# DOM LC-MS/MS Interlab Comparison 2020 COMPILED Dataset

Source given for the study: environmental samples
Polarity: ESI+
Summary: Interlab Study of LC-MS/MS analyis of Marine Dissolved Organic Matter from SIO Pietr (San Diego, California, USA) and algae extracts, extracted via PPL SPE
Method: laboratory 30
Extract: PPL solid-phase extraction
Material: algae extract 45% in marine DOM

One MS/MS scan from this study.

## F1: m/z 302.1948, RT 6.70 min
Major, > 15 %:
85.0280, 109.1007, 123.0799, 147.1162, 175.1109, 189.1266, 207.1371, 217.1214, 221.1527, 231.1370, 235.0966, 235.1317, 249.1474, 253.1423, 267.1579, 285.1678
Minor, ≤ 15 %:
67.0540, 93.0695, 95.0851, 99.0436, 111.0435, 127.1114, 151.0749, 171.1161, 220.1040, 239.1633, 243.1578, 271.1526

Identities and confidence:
F1 (302.1948): acylcarnitine; CAR 8:1;O; C15H27NO5; [M+H]+.
Annotated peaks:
  285.1678 C15H25O5+ (NH3 lost)
  271.1526 C14H23O5+ (CH5N lost)
  267.1579 C15H23O4+ (H2O + NH3 lost)
  253.1423 C14H21O4+ (CH7NO lost)
  249.1474 C15H21O3+ (2 H2O + NH3 lost)
  243.1578 C13H23O4+ (C2H5NO lost)
  239.1633 C14H23O3+ (CH5NO2 lost)
  235.1317 C14H19O3+ (CH9NO2 lost)
  231.1370 C15H19O2+ (H9NO3 lost)
  221.1527 C14H21O2+ (CH7NO3 lost)
  217.1214 C14H17O2+ (CH11NO3 lost)
  207.1371 C13H19O2+ (C2H9NO3 lost)
  189.1266 C13H17O+
  175.1109 C12H15O+
  171.1161 C13H15+
  151.0749 C9H11O2+
  147.1162 C11H15+
  127.1114 C8H15O+
  123.0799 C8H11O+
  111.0435 C6H7O2+
  109.1007 C8H13+
  99.0436 C5H7O2+
  95.0851 C7H11+
  93.0695 C7H9+
  85.0280 C4H5O2+
  67.0540 C5H7+
